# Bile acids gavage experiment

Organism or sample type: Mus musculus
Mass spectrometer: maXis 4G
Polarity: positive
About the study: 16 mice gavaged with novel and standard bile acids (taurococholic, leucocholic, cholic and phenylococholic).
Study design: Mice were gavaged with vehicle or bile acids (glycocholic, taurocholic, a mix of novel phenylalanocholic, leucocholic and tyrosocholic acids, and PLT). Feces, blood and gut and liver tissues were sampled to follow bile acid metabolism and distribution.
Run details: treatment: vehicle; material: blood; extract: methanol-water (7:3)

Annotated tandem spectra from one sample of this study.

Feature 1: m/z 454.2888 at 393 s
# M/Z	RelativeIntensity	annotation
85.1019	45	C6H13+
95.0878	37
98.9844	86	H4O4P+
109.1011	52	C8H13+
140.0666	45
155.0101	94	C3H8O5P+
184.0737	75
189.1682	43
195.1729	38
215.0444	43
216.0578	39
221.1556	41	C14H21O2+
228.0734	38
230.0200	37
234.0844	42
257.2453	65
282.2747	342
283.2540	47
283.2852	115
313.2718	999	C19H37O3+
314.2768	300
325.1736	45
Result: Composition C21H45NO7P+; not identified further. Class: Glycerophospholipids.

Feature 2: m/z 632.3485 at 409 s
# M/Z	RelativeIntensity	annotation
86.0958	55	C5H12N+
129.0532	57	C4H10NaO3+
135.0037	91
139.1513	70
146.9858	167
184.0723	999
184.8800	59
185.0956	60	C13H13O+
288.9846	55
303.9823	52
337.1959	59
340.3110	51
371.1936	53
396.2469	52
409.2185	52	C20H34NaO7+
427.2881	94
427.3199	84
441.2340	176
449.2841	634	C26H42O4P+
450.2851	229
451.2884	122
485.2574	50
520.2748	56
536.2119	53
573.2810	400	C26H47NaO10P+
574.2733	81	C25H46NNaO10P+
575.3017	66
632.3466	228
Result: Composition C29H56NNaO10P+; not identified further. Class: Glycerophospholipids.

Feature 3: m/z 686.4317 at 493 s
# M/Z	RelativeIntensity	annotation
86.0991	37
89.0595	25
95.0877	32
97.1045	25
133.0840	30
135.0789	28
146.9835	142	C4H4O4P+
164.9893	24
184.0717	999
185.0796	36
191.1800	23
198.1053	27
205.1619	24
263.1742	23
263.2270	31
269.1322	24
285.0073	25
287.1172	25
343.0869	26
373.2191	79
393.1868	23
481.3922	38
503.3665	515
504.3744	130
549.3892	28
627.3618	406	C31H57NaO9P+
628.3591	102	C30H56NNaO9P+
686.4293	164
Result: Composition C34H66NNaO9P+; not identified further. Class: Glycerophospholipids.

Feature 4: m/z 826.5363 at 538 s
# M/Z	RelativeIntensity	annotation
86.0999	51
89.0604	101
99.0770	58
115.0762	45	C6H11O2+
124.9993	45	C2H6O4P+
133.0841	78
140.0661	47
143.1054	57
177.1086	63
184.0731	999
187.1347	69
191.1279	176	C9H19O4+
203.1639	44	C11H23O3+
205.1408	79
206.1534	54	C13H20NO+
221.1064	73
222.1156	58
261.2018	43
279.1864	57
293.1908	53	C21H25O+
351.2050	44
501.3494	47	C31H50O3P+
753.4664	76
756.5310	48	C45H75NO6P+
769.4684	70
771.4898	64
812.5095	62
826.5356	59	precursor
Result: Level 3: PC 40:10 | C48H76NO8P | [M+H]+.

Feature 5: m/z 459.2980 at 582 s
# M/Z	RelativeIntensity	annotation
128.9518	37
135.1144	38
148.1207	45
161.1322	39
184.8891	92
232.0625	38
235.0507	999	C12H12O3P+
236.0530	53
253.0614	79
291.1133	876	C16H20O3P+
292.1166	136
347.1792	453	C20H28O3P+
348.1751	136
Result: C28H44O3P+; most likely C28H43O3P as [M+H]+. No structure assigned.
Possible structures for C28H43O3P [M+H]+ (probability): 0.49 bis(2,4-ditert-butylphenyl) hydrogen phosphite, CC(C)(C)c1ccc(OP(O)Oc2ccc(C(C)(C)C)cc2C(C)(C)C)c(C(C)(C)C)c1; 0.03 bis(3,5-ditert-butylphenyl) hydrogen phosphite, CC(C)(C)c1cc(OP(O)Oc2cc(C(C)(C)C)cc(C(C)(C)C)c2)cc(C(C)(C)C)c1; 0.03 bis(3,4-ditert-butylphenyl) hydrogen phosphite, CC(C)(C)c1ccc(OP(O)Oc2ccc(C(C)(C)C)c(C(C)(C)C)c2)cc1C(C)(C)C; 0.45 other

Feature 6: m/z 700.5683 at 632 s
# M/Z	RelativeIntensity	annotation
122.1032	65
135.1139	52
153.0542	57	C8H9O3+
173.1314	56	C13H17+
181.0799	57
189.0125	54
226.9448	150
237.1135	66	C13H17O4+
251.1212	58
252.2620	60
253.2637	57
254.1122	55
261.0772	70
262.9313	56
264.2675	999	C18H34N+
265.2640	175
282.2805	102	C18H36NO+
307.1395	54	C13H23O8+
309.1240	81
427.3182	53
447.2907	80
490.4951	59
502.4902	89
520.5065	99	C34H66NO2+
561.3238	55
618.8798	53
697.4989	68
698.5250	52
Result: hexosylceramide; HexCer 18:1;O2/16:0; C40H77NO8; [M+H]+.
